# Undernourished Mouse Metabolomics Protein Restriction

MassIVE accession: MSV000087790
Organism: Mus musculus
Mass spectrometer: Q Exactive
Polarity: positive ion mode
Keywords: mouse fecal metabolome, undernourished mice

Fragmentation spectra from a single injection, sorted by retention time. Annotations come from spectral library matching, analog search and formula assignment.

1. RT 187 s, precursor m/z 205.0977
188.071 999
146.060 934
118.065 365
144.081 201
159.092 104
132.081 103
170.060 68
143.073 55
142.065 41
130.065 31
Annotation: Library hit: Tryptophan; C11H12N2O2; [M+H]+; NC(Cc1c[nH]c2ccccc12)C(=O)O. Regioisomers cannot be ruled out by MS2. Class: Organoheterocyclic compounds / Indoles and derivatives.
Assigned peaks: 118.065 = C8H8N+ (*c1c[nH]c2ccccc12); 130.065 = C9H8N+ indolylmethyl (quinolinium); 132.081 = C9H10N+ (*Cc1c[nH]c2ccccc12); 142.065 = C10H8N+ (CH5NO2 lost); 144.081 = C10H10N+ (CH3NO2 lost); 146.060 = C9H8NO+ (C2H5NO lost); 159.092 = C10H11N2+ tryptophan immonium; 170.060 = C11H8NO+ (H2O + NH3 lost); 188.071 = C11H10NO2+ (NH3 lost)

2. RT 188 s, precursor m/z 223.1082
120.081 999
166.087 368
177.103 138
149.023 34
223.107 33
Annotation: C11H14N2O3, seen as [M+H]+. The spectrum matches Glycyl-L-phenylalanine, NCC(=O)NC(Cc1ccccc1)C(=O)O (MSI level 2). (Organic acids and derivatives / Carboxylic acids and derivatives).
Assigned peaks: 120.081 = C8H10N+ phenylalanine immonium; 166.087 = C9H12NO2+ (*NC(Cc1ccccc1)C(=O)O); 177.103 = C10H13N2O+ (CH2O2 lost); 223.107 = C11H15N2O3+ precursor

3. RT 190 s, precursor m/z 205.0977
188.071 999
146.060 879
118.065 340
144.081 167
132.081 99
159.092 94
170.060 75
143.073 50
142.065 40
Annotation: Level 2: Tryptophan | C11H12N2O2 | [M+H]+ | NC(Cc1c[nH]c2ccccc12)C(=O)O. Compound class: Organoheterocyclic compounds / Indoles and derivatives.
Assigned peaks: 118.065 = C8H8N+ (*c1c[nH]c2ccccc12); 132.081 = C9H10N+ (*Cc1c[nH]c2ccccc12); 142.065 = C10H8N+ (CH5NO2 lost); 144.081 = C10H10N+ (CH3NO2 lost); 146.060 = C9H8NO+ (C2H5NO lost); 159.092 = C10H11N2+ tryptophan immonium; 170.060 = C11H8NO+ (H2O + NH3 lost); 188.071 = C11H10NO2+ (NH3 lost)

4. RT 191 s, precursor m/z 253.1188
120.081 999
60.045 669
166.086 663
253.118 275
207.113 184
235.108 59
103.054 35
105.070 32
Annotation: Formula C12H16N2O4, ion [M+H]+. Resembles Ser-phe (NC(CO)C(=O)NC(Cc1ccccc1)C(=O)O) but not peak for peak; possibly an isomer. (Organic acids and derivatives / Carboxylic acids and derivatives).
Assigned peaks: 60.045 = C2H6NO+; 105.070 = C8H9+; 120.081 = C8H10N+; 166.086 = C9H12NO2+ (C3H5NO2 lost); 207.113 = C11H15N2O2+ (CH2O2 lost); 235.108 = C12H15N2O3+ (H2O lost); 253.118 = C12H17N2O4+ precursor

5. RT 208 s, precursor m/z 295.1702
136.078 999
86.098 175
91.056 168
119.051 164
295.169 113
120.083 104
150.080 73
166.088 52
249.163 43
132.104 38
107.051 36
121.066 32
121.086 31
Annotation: Not annotated.

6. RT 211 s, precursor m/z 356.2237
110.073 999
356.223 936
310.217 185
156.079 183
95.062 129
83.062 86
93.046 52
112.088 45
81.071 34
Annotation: Unknown.

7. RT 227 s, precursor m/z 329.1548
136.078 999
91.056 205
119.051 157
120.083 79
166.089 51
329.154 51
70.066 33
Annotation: Unassigned.

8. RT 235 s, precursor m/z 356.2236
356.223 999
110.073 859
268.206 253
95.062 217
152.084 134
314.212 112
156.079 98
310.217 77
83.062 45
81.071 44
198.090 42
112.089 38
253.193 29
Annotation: Level 4: C22H30NO3+.
Assigned peaks: 81.071 = C6H9+; 152.084 = C9H12O2+•; 198.090 = C13H12NO+; 268.206 = C19H26N+ (C3H4O3 lost); 310.217 = C21H28NO+ (CH2O2 lost); 314.212 = C20H28NO2+ (C2H2O lost); 356.223 = C22H30NO3+ precursor

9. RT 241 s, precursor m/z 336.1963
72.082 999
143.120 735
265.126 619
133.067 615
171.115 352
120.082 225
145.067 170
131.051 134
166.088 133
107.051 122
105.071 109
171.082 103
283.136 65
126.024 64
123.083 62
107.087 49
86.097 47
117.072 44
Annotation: Not annotated.

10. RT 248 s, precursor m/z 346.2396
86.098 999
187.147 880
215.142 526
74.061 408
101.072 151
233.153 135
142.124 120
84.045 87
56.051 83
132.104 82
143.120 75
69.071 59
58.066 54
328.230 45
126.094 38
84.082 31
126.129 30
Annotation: C21H32NO3+ fits the precursor and fragments; [M+H]+ of C21H31NO3. Structure not assigned.
Assigned peaks: 56.051 = C3H6N+; 58.066 = C3H8N+; 69.071 = C5H9+; 74.061 = C3H8NO+; 84.045 = C4H6NO+; 86.098 = C5H12N+; 187.147 = C14H19+; 215.142 = C15H19O+; 233.153 = C15H21O2+; 328.230 = C21H30NO2+ (H2O lost)

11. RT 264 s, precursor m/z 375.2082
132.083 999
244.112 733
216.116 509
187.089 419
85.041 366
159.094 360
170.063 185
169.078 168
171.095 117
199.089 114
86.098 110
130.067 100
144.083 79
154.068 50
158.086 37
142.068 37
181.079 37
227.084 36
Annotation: Not annotated.

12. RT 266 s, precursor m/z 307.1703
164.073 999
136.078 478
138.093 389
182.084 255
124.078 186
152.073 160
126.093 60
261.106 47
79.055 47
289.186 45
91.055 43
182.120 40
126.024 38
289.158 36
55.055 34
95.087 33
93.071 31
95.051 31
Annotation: Unknown.

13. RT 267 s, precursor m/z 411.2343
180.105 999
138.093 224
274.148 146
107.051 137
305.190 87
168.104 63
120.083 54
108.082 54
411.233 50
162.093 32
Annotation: Not annotated.

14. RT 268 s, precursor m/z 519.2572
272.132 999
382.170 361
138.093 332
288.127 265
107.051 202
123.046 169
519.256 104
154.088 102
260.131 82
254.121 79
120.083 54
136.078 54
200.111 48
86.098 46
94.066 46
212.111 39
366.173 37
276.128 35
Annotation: No annotation.

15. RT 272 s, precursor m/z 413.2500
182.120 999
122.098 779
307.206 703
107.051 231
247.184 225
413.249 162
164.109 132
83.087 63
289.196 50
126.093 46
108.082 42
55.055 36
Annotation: No confident match or formula.

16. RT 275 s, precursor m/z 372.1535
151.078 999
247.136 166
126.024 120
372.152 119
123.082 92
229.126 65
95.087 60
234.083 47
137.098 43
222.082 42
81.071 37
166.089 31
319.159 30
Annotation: No annotation.

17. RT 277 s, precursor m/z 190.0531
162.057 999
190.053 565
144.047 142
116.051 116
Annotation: C7H12NO3S+; most likely C7H11NO3S as [M+H]+. No structure assigned. Class: Carboxylic acids and derivatives.
Assigned peaks: 162.057 = C6H12NO2S+ (CO lost); 190.053 = C7H12NO3S+ precursor
Candidates for C7H11NO3S [M+H]+, with the chance of each: CC(NC1CCSC1=O)C(=O)O: 0.11; CC1(C)SCC(C(=O)O)N1C=O: 0.10; 3-[formyl(methyl)amino]thiolane-3-carboxylic acid, CN(C=O)C1(C(=O)O)CCSC1: 0.05; 3-formyl-5,5-dimethyl-1,3-thiazolidine-4-carboxylic acid, CC1(C)SCN(C=O)C1C(=O)O: 0.04; 6,6-dimethyl-5-oxothiomorpholine-3-carboxylic acid, CC1(C)SCC(C(=O)O)NC1=O: 0.04; none of these: 0.66

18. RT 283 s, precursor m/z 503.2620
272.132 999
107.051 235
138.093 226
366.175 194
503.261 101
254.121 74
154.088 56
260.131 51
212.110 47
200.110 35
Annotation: Unassigned.

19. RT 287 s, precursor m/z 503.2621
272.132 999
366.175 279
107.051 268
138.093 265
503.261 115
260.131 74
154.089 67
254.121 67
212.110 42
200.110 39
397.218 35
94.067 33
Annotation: No confident match or formula.

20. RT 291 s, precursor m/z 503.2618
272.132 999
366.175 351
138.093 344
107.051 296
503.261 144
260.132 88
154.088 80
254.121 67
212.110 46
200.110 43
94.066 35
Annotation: Not annotated.

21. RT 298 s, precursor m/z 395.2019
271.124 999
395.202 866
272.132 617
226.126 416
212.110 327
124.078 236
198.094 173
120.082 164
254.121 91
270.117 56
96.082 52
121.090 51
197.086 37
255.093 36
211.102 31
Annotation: Not annotated.

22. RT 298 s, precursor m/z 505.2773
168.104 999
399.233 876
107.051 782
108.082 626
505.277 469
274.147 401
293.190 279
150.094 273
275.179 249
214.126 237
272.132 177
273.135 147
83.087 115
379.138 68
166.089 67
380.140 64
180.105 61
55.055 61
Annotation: Unknown.

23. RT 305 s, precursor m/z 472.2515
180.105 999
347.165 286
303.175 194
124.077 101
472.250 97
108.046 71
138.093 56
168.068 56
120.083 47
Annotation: No annotation.

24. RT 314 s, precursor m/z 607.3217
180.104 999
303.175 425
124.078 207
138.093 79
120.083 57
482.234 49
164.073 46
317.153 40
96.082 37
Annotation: Not annotated.

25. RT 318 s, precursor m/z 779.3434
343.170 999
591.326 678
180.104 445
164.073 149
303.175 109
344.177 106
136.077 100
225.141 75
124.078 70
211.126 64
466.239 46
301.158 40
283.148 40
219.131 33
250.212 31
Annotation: Unassigned.

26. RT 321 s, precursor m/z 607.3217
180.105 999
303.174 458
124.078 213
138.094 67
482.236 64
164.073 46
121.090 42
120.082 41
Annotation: No annotation.

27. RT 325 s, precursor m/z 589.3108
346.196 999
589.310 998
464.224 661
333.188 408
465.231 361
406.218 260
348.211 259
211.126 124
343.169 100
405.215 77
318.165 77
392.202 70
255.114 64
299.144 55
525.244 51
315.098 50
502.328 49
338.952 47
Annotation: Unassigned.

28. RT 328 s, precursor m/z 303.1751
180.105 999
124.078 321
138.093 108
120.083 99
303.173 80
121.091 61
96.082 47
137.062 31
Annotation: Unassigned.

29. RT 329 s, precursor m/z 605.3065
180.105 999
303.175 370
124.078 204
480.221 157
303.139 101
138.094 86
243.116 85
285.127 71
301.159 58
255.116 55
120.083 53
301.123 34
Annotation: Unassigned.
